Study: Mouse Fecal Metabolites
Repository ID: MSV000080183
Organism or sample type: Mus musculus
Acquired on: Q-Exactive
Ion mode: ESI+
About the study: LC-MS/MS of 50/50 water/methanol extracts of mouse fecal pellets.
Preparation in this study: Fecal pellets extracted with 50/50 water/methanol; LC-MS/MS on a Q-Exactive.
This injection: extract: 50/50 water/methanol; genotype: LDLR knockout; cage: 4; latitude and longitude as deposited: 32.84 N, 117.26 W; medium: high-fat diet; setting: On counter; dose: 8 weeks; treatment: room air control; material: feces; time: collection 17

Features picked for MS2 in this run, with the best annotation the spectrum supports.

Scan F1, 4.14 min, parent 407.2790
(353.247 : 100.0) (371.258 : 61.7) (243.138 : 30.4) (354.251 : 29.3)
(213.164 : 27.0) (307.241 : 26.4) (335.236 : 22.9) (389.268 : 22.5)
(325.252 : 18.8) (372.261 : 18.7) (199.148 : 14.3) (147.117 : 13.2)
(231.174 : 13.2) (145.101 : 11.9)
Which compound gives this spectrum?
Level 2: 3-alpha-7-beta-12-keto | C24H38O5 | [M+H]+ | CC(CCC(=O)O)C1CCC2C3C(O)CC4CC(O)CCC4(C)C3CC(=O)C12C A positional isomer or stereoisomer could give the same spectrum. Compound class: Lipids and lipid-like molecules / Steroids and steroid derivatives.
Peak formulas, by exact mass: 389.268 = C24H37O4+; 371.258 = C24H35O3+; 353.247 = C24H33O2+; 335.236 = C24H31O+; 325.252 = C23H33O+; 307.241 = C23H31+; 231.174 = C16H23O+; 213.164 = C16H21+; 199.148 = C15H19+; 147.117 = C11H15+; 145.101 = C11H13+

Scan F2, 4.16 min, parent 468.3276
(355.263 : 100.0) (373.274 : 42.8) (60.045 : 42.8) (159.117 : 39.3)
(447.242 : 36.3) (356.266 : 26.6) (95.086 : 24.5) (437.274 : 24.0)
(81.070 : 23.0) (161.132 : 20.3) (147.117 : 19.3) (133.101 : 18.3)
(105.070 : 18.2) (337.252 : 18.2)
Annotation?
The ion is C26H46NO6+. Likely class: Steroids and steroid derivatives. (p = 0.91).
Peak formulas, by exact mass: 373.274 = C24H37O3+; 355.263 = C24H35O2+; 337.252 = C24H33O+; 161.132 = C12H17+; 159.117 = C12H15+; 147.117 = C11H15+; 133.101 = C10H13+; 105.070 = C8H9+; 95.086 = C7H11+; 81.070 = C6H9+

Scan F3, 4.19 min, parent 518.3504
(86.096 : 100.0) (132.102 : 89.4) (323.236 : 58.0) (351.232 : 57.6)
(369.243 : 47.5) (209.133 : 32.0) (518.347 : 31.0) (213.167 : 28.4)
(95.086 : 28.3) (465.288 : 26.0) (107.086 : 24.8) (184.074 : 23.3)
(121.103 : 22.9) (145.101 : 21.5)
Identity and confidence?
Tentative composition C30H48NO6+. Likely class: Steroids and steroid derivatives. (p = 0.54).
Peak formulas, by exact mass: 518.347 = precursor; 369.243 = C24H33O3+; 323.236 = C23H31O+; 209.133 = C16H17+; 145.101 = C11H13+; 132.102 = C6H14NO2+; 107.086 = C8H11+; 95.086 = C7H11+; 86.096 = C5H12N+
